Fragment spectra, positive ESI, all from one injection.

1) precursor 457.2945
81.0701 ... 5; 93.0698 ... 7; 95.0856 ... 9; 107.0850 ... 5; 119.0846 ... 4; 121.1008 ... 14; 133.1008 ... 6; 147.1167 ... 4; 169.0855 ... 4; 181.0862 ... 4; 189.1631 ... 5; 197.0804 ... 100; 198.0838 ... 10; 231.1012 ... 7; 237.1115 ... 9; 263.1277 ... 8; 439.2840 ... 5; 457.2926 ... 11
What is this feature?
Tentative composition C28H41O5+. This ion alone may not settle the call. Confidence 0.75. RT 968 s.

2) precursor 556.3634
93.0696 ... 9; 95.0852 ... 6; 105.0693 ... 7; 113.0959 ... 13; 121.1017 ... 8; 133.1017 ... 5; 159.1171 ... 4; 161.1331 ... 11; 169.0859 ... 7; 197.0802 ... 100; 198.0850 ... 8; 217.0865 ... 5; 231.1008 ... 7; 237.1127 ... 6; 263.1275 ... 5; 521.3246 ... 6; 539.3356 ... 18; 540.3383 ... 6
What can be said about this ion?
Composition C33H50NO6+; not identified further. Confidence 0.97. RT 975 s.

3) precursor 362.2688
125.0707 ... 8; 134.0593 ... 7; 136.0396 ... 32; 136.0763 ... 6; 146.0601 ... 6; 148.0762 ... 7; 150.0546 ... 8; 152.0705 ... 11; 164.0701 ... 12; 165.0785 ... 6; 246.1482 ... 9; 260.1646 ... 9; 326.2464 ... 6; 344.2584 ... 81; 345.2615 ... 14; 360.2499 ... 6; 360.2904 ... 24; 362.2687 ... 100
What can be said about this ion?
Composition C22H36NO3+; not identified further. Confidence 0.99. RT 977 s.

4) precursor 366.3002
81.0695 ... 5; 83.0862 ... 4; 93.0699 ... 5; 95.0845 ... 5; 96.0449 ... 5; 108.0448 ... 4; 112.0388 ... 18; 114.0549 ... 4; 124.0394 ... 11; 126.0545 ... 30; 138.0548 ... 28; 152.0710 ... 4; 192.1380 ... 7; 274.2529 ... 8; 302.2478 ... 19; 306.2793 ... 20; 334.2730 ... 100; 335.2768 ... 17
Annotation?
C22H40NO3+; most likely C22H39NO3 as [M+H]+. No structure assigned. Confidence 0.97. RT 982 s.

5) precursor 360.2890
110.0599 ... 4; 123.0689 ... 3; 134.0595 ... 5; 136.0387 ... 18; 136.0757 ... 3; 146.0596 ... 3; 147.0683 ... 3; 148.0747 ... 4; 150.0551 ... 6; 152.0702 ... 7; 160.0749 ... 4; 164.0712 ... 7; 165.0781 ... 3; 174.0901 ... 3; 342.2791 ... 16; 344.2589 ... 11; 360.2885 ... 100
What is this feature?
Composition C23H38NO2+; not identified further. Confidence 0.98. RT 982 s.

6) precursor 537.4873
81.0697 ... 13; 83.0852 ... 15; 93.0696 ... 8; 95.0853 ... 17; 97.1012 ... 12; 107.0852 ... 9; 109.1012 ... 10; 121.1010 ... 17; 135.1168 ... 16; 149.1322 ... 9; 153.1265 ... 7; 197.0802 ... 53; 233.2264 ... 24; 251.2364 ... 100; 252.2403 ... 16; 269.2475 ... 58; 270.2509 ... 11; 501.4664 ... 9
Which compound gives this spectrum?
Composition C34H65O4+; not identified further. Confidence 1.00. RT 984 s.

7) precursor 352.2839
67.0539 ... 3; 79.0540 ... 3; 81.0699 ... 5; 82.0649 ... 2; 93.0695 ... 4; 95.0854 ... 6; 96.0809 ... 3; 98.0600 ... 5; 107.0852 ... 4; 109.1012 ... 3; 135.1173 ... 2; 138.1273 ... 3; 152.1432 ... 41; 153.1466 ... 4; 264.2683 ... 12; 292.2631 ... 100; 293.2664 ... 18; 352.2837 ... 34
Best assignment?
Composition C21H38NO3+; not identified further. Confidence 1.00. RT 1010 s.

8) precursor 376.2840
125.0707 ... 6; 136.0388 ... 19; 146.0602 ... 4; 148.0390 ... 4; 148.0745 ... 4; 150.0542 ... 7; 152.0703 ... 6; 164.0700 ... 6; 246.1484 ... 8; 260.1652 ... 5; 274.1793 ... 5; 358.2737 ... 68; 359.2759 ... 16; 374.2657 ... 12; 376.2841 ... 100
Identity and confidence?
Composition C23H38NO3+; not identified further. Likely class: Benzene and substituted derivatives. Confidence 1.00. RT 1024 s.

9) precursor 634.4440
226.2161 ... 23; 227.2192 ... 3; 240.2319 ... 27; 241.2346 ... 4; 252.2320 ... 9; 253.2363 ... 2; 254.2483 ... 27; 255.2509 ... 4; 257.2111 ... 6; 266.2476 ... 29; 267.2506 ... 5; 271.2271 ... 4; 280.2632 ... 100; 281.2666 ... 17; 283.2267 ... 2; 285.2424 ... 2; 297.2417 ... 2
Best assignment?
Composition C33H65NO8P+; not identified further. Likely class: Glycerophospholipids. Confidence 0.96. RT 1036 s.

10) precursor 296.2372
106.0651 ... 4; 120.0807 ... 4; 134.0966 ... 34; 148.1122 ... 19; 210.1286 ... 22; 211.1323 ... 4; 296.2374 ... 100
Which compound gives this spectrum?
C21H30N+; most likely C21H29N as [M+H]+. No structure assigned. Confidence 0.97. RT 1048 s.

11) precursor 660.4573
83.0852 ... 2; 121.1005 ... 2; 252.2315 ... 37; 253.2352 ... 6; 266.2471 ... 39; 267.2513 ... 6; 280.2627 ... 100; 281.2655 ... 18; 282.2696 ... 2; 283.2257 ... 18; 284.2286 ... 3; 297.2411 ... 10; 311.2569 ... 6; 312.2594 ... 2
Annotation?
Composition C35H67NO8P+; not identified further. Likely class: Glycerophospholipids. Confidence 0.99. RT 1053 s.

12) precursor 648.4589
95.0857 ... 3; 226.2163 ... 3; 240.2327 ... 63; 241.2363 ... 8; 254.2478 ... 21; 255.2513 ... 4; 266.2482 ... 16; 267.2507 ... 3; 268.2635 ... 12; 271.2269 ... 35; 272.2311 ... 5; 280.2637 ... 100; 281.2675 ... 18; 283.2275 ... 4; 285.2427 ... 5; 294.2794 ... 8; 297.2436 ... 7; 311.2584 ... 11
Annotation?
C34H67NO8P+; most likely C34H66NO8P as [M+H]+. No structure assigned. Likely class: Glycerophospholipids. Confidence 0.93. RT 1068 s.
Possible structures for C34H66NO8P [M+H]+ (probability): CCCCCCC=CCCCCCCCC(=O)NCCOP(=O)(O)OCC(O)COC(=O)CCCCCCCCCCCC (0.18); CCCCCCC=CCCCCCCCC(=O)OCC(O)COP(=O)(O)OCCNC(=O)CCCCCCCCCCCC (0.09); CCCCCC=CCCCCCCCC(=O)OCC(O)COP(=O)(O)OCCNC(=O)CCCCCCCCCCCCC (0.04); not listed (0.69)

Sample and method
Organism or sample type: Pseudoalteromonas
Mass spectrometer: impact II
Material: bacterial culture from coral isolate
Extract: dried (lyophilized) material
Tags: microbeMAAST, Burkholderia, Virbrio
Repository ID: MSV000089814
